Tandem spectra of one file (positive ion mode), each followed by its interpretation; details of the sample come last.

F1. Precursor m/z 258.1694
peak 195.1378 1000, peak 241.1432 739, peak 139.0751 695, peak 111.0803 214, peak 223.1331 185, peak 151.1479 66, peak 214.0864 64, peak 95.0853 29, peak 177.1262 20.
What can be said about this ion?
Composition C13H24NO4+; not identified further. Estimated probability 1.00. Eluted at 3.4 min.
Assigned peaks: 241.1432: C13H21O4+ (NH3 lost); 223.1331: C13H19O3+ (H2O + NH3 lost); 195.1378: C12H19O2+ (CH5NO2 lost); 151.1479: C11H19+ (C2H5NO4 lost); 139.0751: C8H11O2+ (C5H13NO2 lost); 111.0803: C7H11O+ (C6H13NO3 lost)

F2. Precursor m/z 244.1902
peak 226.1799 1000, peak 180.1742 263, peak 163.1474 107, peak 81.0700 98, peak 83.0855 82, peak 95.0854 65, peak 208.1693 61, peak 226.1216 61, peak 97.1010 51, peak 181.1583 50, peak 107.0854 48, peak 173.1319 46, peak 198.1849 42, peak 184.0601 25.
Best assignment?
Ion C13H26NO3+, likely [M+H]+ of C13H25NO3; structure open. Likely class: Fatty Acyls. Estimated probability 0.97. Eluted at 3.4 min.
Assigned peaks: 226.1799: C13H24NO2+ (H2O lost); 208.1693: C13H22NO+ (2 H2O lost); 198.1849: C12H24NO+ (CH2O2 lost); 181.1583: C12H21O+ (CH5NO2 lost); 180.1742: C12H22N+ (CH2O2 + H2O lost); 173.1319: C13H17+ (H9NO3 lost); 163.1474: C12H19+ (CH7NO3 lost); 107.0854: C8H11+ (C5H15NO3 lost); 97.1010: C7H13+ (C6H13NO3 lost); 95.0854: C7H11+ (C6H15NO3 lost); 83.0855: C6H11+ (C7H15NO3 lost); 81.0700: C6H9+ (C7H17NO3 lost)
Ranked candidates for C13H25NO3 [M+H]+: 13-amino-13-oxotridecanoic acid, NC(=O)CCCCCCCCCCCC(=O)O (in silico) 0.21; other 0.79

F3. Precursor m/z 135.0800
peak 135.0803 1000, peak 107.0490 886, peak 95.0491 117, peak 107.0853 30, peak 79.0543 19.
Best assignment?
Composition C9H11O+; not identified further. Estimated probability 1.00. Eluted at 3.1 min.
Assigned peaks: 135.0803: precursor; 107.0490: C7H7O+ (C2H4 lost); 95.0491: C6H7O+ (C3H4 lost)

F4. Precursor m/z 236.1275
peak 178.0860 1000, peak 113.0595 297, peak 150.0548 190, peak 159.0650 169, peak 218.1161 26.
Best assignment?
Ion C13H18NO3+, likely [M+H]+ of C13H17NO3; structure open. Estimated probability 0.96. Eluted at 3.6 min.
Assigned peaks: 178.0860: C10H12NO2+ (C3H6O lost); 150.0548: C8H8NO2+ (C5H10O lost); 113.0595: C6H9O2+ (C7H9NO lost)
Ranked candidates for C13H17NO3 [M+H]+: ethyl 4-(3-oxobutylamino)benzoate, CCOC(=O)c1ccc(NCCC(C)=O)cc1 0.31; CC(=O)CC(C)NC(C(=O)O)c1ccccc1 0.12; N-(4-methoxyphenyl)-5-oxohexanamide, COc1ccc(NC(=O)CCCC(C)=O)cc1 0.09; other 0.48

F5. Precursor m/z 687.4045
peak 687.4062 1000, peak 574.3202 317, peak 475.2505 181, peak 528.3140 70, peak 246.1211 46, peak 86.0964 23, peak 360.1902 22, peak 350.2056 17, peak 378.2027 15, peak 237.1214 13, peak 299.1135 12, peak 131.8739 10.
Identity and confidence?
Ion C33H56N6NaO8+, likely [M+Na]+ of C33H56N6O8; structure open. Estimated probability 0.97. Eluted at 3.4 min.
Assigned peaks: 687.4062: precursor; 574.3202: C27H45N5NaO7+ (C6H11NO lost); 528.3140: C26H43N5NaO5+ (C7H13NO3 lost); 246.1211: C11H17N3NaO2+; 237.1214: C10H18N2NaO3+; 86.0964: C5H12N+

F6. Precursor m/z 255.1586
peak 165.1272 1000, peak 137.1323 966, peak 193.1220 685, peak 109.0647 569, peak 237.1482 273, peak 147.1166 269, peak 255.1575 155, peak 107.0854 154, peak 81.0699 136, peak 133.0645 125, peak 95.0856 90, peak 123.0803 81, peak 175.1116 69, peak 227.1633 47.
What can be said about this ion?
Composition C14H23O4+; not identified further. Estimated probability 1.00. Eluted at 3.2 min.
Assigned peaks: 255.1575: precursor; 237.1482: C14H21O3+ (H2O lost); 227.1633: C13H23O3+ (CO lost); 193.1220: C12H17O2+ (C2H6O2 lost); 175.1116: C12H15O+ (C2H8O3 lost); 165.1272: C11H17O+ (C3H6O3 lost); 147.1166: C11H15+ (C3H8O4 lost); 137.1323: C10H17+ (C4H6O4 lost); 133.0645: C9H9O+ (C5H14O3 lost); 123.0803: C8H11O+ (C6H12O3 lost); 109.0647: C7H9O+ (C7H14O3 lost); 107.0854: C8H11+ (C6H12O4 lost); 95.0856: C7H11+ (C7H12O4 lost); 81.0699: C6H9+ (C8H14O4 lost)

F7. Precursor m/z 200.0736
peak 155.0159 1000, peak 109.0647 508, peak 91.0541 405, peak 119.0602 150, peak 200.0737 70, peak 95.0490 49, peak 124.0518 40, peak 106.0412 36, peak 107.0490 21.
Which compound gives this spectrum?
Composition C9H14NO2S+; not identified further. Likely class: Benzene and substituted derivatives. Estimated probability 1.00. Eluted at 3.3 min.
Assigned peaks: 200.0737: precursor; 155.0159: C7H7O2S+ (C2H7N lost); 109.0647: C7H9O+ (C2H5NOS lost); 95.0490: C6H7O+ (C3H7NOS lost); 91.0541: C7H7+ (C2H7NO2S lost)

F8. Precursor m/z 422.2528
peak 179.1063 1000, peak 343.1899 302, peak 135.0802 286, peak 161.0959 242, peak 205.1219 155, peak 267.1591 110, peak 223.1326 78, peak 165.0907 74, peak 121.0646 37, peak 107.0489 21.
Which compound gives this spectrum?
Composition C23H36NO6+; not identified further. Estimated probability 0.99. Eluted at 3.5 min.
Assigned peaks: 343.1899: C21H27O4+ (C2H9NO2 lost); 267.1591: C15H23O4+ (C8H13NO2 lost); 223.1326: C13H19O3+ (C10H17NO3 lost); 205.1219: C13H17O2+; 179.1063: C11H15O2+; 165.0907: C10H13O2+; 161.0959: C11H13O+; 135.0802: C9H11O+

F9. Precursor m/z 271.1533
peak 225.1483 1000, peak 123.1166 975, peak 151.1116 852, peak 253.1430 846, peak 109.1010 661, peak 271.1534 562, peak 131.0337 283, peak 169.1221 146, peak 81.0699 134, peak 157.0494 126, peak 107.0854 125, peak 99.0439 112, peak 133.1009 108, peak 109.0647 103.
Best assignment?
Composition C14H23O5+; not identified further. Estimated probability 0.99. Eluted at 3.1 min.
Assigned peaks: 271.1534: precursor; 253.1430: C14H21O4+ (H2O lost); 225.1483: C13H21O3+ (CH2O2 lost); 169.1221: C10H17O2+ (C4H6O3 lost); 157.0494: C7H9O4+ (C7H14O lost); 151.1116: C10H15O+ (C4H8O4 lost); 133.1009: C10H13+ (C4H10O5 lost); 131.0337: C5H7O4+ (C9H16O lost); 123.1166: C9H15+ (C5H8O5 lost); 109.1010: C8H13+ (C6H10O5 lost); 109.0647: C7H9O+ (C7H14O4 lost); 107.0854: C8H11+ (C6H12O5 lost); 99.0439: C5H7O2+ (C9H16O3 lost); 81.0699: C6H9+ (C8H14O5 lost)

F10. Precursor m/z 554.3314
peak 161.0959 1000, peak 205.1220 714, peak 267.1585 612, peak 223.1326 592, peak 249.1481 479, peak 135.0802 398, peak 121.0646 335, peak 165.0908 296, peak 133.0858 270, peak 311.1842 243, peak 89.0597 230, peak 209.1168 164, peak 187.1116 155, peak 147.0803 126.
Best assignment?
Ion C29H48NO9+, likely [M+NH4]+ of C29H44O9; structure open. Estimated probability 0.93. Eluted at 3.6 min.
Assigned peaks: 311.1842: C17H27O5+; 267.1585: C15H23O4+; 249.1481: C15H21O3+; 223.1326: C13H19O3+; 209.1168: C12H17O3+; 205.1220: C13H17O2+; 187.1116: C13H15O+; 165.0908: C10H13O2+; 161.0959: C11H13O+; 147.0803: C10H11O+; 135.0802: C9H11O+; 133.0858: C6H13O3+; 121.0646: C8H9O+; 89.0597: C4H9O2+
Ranked candidates for C29H44O9 [M+NH4]+: CC(C)(c1ccc(OCCOCCOCCO)cc1)c1ccc(OCCOCCOCCOCCO)cc1 (in silico) 0.16; CC(C)(c1ccc(OCCOCCOCCO)cc1)c1ccc(OCCOCCOCCO)c(CCO)c1 0.06; other 0.78

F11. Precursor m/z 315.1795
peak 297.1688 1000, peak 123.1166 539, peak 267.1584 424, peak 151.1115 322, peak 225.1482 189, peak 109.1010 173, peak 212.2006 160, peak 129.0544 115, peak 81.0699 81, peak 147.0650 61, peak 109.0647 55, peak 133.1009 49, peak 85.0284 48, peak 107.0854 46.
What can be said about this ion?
Composition C16H27O6+; not identified further. Estimated probability 0.93. Eluted at 3.3 min.
Assigned peaks: 297.1688: C16H25O5+ (H2O lost); 267.1584: C15H23O4+ (CH4O2 lost); 225.1482: C13H21O3+ (C3H6O3 lost); 151.1115: C10H15O+ (C6H12O5 lost); 147.0650: C6H11O4+ (C10H16O2 lost); 133.1009: C10H13+ (C6H14O6 lost); 129.0544: C6H9O3+ (C10H18O3 lost); 123.1166: C9H15+ (C7H12O6 lost); 109.1010: C8H13+; 109.0647: C7H9O+; 107.0854: C8H11+; 85.0284: C4H5O2+; 81.0699: C6H9+

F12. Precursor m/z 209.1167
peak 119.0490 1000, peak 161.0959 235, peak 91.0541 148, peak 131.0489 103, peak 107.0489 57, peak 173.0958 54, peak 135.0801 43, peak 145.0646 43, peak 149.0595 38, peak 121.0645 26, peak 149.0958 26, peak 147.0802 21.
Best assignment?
Composition C12H17O3+; not identified further. Estimated probability 1.00. Eluted at 3.4 min.
Assigned peaks: 173.0958: C12H13O+ (2 H2O lost); 161.0959: C11H13O+ (CH4O2 lost); 145.0646: C10H9O+ (C2H8O2 lost); 135.0801: C9H11O+ (C3H6O2 lost); 131.0489: C9H7O+ (C3H10O2 lost); 119.0490: C8H7O+ (C4H10O2 lost); 107.0489: C7H7O+ (C5H10O2 lost); 91.0541: C7H7+ (C5H10O3 lost)

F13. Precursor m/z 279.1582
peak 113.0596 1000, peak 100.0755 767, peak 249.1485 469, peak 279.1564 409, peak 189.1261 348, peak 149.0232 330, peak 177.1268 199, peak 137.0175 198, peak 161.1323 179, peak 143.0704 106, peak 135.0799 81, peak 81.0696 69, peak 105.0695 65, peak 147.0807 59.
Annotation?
Composition C16H23O4+; not identified further. Estimated probability 0.94. Eluted at 3.4 min.
Assigned peaks: 279.1564: precursor; 249.1485: C15H21O3+ (CH2O lost); 177.1268: C12H17O+ (C4H6O3 lost); 161.1323: C12H17+ (C4H6O4 lost); 149.0232: C8H5O3+ (C8H18O lost); 147.0807: C10H11O+ (C6H12O3 lost); 143.0704: C7H11O3+ (C9H12O lost); 135.0799: C9H11O+ (C7H12O3 lost); 113.0596: C6H9O2+ (C10H14O2 lost); 105.0695: C8H9+ (C8H14O4 lost); 81.0696: C6H9+ (C10H14O4 lost)
Ranked candidates for C16H22O4 [M+H]+: C=C(C)C(=O)OCCOC12CCC(C1)C1CC3OC3C12 0.06; CC(=CCCOC1CC2CC1C1C2CC2OC21)C(=O)O 0.05; other 0.89

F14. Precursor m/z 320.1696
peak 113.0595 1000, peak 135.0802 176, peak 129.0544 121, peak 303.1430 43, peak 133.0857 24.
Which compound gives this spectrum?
Composition C14H26NO7+; not identified further. Estimated probability 1.00. Eluted at 3.4 min.
Assigned peaks: 303.1430: C14H23O7+ (NH3 lost); 135.0802: C9H11O+ (C5H15NO6 lost); 129.0544: C6H9O3+ (C8H17NO4 lost); 113.0595: C6H9O2+

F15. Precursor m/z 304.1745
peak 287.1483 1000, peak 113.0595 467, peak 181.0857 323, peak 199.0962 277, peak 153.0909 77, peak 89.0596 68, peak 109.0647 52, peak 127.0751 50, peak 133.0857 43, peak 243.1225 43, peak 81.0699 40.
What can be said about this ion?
Ion formula probably C14H26NO6+. Estimated probability 0.62. Eluted at 3.3 min.
Assigned peaks: 287.1483: C14H23O6+ (NH3 lost); 243.1225: C12H19O5+ (C2H7NO lost); 199.0962: C10H15O4+ (C4H11NO2 lost); 153.0909: C9H13O2+ (C5H13NO4 lost); 133.0857: C6H13O3+ (C8H13NO3 lost); 127.0751: C7H11O2+ (C7H15NO4 lost); 113.0595: C6H9O2+ (C8H17NO4 lost); 109.0647: C7H9O+ (C7H17NO5 lost); 89.0596: C4H9O2+

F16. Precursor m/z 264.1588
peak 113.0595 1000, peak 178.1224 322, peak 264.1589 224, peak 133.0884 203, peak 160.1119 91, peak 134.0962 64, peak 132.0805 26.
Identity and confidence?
Composition C15H22NO3+; not identified further. Estimated probability 0.99. Eluted at 3.6 min.
Assigned peaks: 264.1589: precursor; 178.1224: C11H16NO+ (C4H6O2 lost); 160.1119: C11H14N+ (C4H8O3 lost); 134.0962: C9H12N+ (C6H10O3 lost); 113.0595: C6H9O2+ (C9H13NO lost)

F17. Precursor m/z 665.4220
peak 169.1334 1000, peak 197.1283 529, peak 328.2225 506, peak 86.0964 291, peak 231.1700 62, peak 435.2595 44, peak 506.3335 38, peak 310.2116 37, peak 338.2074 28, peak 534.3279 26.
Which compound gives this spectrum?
Ion C33H57N6O8+, likely [M+H]+ of C33H56N6O8; structure open. Estimated probability 0.98. Eluted at 3.3 min.
Assigned peaks: 435.2595: C22H35N4O5+; 328.2225: C16H30N3O4+; 231.1700: C11H23N2O3+; 197.1283: C10H17N2O2+; 169.1334: C9H17N2O+; 86.0964: C5H12N+

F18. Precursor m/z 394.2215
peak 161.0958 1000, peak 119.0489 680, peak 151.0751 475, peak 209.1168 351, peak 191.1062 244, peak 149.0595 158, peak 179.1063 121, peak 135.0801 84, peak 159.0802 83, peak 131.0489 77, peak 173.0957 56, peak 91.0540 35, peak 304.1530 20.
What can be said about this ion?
Composition C21H32NO6+; not identified further. Estimated probability 0.95. Eluted at 3.5 min.
Assigned peaks: 209.1168: C12H17O3+ (C9H15NO3 lost); 191.1062: C12H15O2+; 179.1063: C11H15O2+; 173.0957: C12H13O+; 161.0958: C11H13O+; 159.0802: C11H11O+; 151.0751: C9H11O2+; 149.0595: C9H9O2+; 135.0801: C9H11O+; 131.0489: C9H7O+; 119.0489: C8H7O+

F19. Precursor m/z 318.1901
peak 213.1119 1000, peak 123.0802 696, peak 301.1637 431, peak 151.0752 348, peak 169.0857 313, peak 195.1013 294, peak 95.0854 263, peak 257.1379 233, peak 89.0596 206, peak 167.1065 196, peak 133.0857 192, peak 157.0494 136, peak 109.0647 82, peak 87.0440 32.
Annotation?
Ion C15H28NO6+, likely [M+NH4]+ of C15H24O6; structure open. Estimated probability 0.86. Eluted at 3.6 min.
Assigned peaks: 301.1637: C15H25O6+ (NH3 lost); 257.1379: C13H21O5+ (C2H7NO lost); 213.1119: C11H17O4+ (C4H11NO2 lost); 169.0857: C9H13O3+ (C6H15NO3 lost); 167.1065: C10H15O2+ (C5H13NO4 lost); 157.0494: C7H9O4+ (C8H19NO2 lost); 151.0752: C9H11O2+ (C6H17NO4 lost); 133.0857: C6H13O3+ (C9H15NO3 lost); 123.0802: C8H11O+ (C7H17NO5 lost); 109.0647: C7H9O+; 95.0854: C7H11+; 89.0596: C4H9O2+

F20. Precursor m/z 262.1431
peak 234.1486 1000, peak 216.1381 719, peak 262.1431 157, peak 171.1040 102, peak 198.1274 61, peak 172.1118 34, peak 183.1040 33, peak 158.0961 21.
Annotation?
Ion C15H20NO3+, likely [M+H]+ of C15H19NO3; structure open. Estimated probability 0.87. Eluted at 3.1 min.
Assigned peaks: 262.1431: precursor; 234.1486: C14H20NO2+ (CO lost); 216.1381: C14H18NO+ (CH2O2 lost); 198.1274: C14H16N+ (CH2O2 + H2O lost); 171.1040: C12H13N+•

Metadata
Source: Homo sapiens
Instrument: Q Exactive
Preparation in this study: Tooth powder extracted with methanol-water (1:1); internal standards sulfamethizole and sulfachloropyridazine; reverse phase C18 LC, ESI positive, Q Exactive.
Clinical group: no disease reported
Method: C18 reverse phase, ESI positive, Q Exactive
Extract: methanol-water (1:1)
Material: tooth powder
Project: phase2 1000 teeth
